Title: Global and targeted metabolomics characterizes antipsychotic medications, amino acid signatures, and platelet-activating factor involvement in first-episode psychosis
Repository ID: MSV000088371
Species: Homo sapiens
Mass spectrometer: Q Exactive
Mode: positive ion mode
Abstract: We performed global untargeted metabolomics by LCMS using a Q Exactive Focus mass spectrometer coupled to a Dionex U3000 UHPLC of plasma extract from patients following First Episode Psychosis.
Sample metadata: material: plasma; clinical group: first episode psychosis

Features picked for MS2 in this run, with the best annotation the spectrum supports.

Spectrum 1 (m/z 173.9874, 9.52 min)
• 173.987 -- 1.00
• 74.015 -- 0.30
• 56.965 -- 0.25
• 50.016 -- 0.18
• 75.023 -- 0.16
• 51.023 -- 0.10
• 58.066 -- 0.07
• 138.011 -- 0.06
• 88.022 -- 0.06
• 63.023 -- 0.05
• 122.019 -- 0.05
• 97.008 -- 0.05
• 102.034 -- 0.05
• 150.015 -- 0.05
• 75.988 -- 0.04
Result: The ion is C7H6Cl2N+. Possibly formed in the source. (p = 0.98).
Peaks: 50.016 C4H2+•; 51.023 C4H3+ (loss of C3H3Cl2N); 63.023 C5H3+ (loss of C2H3Cl2N); 138.011 C7H5ClN+ (loss of HCl); 173.987 C7H6Cl2N+ precursor

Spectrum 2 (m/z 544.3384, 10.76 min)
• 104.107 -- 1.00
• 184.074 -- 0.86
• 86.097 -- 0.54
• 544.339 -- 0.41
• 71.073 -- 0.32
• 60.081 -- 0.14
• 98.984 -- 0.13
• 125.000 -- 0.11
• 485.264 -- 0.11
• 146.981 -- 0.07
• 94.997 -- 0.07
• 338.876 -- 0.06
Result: [M+H]+ of LPC 20:4, C28H50NO7P. (p = 0.93).
Peaks: 60.081 C3H10N+; 86.097 C5H12N+; 98.984 H4O4P+; 104.107 C5H14NO+; 125.000 C2H6O4P+; 184.074 C5H15NO4P+; 544.339 C28H51NO7P+ precursor

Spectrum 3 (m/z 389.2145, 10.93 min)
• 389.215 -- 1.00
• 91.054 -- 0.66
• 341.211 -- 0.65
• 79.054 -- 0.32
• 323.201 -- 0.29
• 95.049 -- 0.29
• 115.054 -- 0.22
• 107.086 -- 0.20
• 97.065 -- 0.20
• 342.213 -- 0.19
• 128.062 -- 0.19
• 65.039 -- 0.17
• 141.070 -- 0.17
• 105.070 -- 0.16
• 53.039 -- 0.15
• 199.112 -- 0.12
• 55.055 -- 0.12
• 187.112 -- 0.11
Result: Ion C23H33O3S+, likely [M+H]+ of C23H32O3S; structure open. (p = 0.90).
Candidates for C23H32O3S [M+H]+, with the chance of each: 7-thiomethylspironolactone, CSC1CC2=CC(=O)CCC2(C)C2CCC3(C)C(CCC34CCC(=O)O4)C12: 42%; CSC1=CC2=CC(=O)CCC2(C)C2CCC3(C)C(CCC(=O)O)CCC3C12 (in silico): 4%; something else: 54%
Peaks: 53.039 C4H5+; 55.055 C4H7+; 65.039 C5H5+; 79.054 C6H7+; 91.054 C7H7+; 95.049 C6H7O+; 97.065 C6H9O+; 105.070 C8H9+; 107.086 C8H11+; 115.054 C9H7+; 128.062 C10H8+•; 141.070 C11H9+; 187.112 C13H15O+; 199.112 C14H15O+ (loss of C9H18O2S); 323.201 C22H27O2+ (loss of CH6OS); 341.211 C22H29O3+ (loss of CH4S); 389.215 C23H33O3S+ precursor
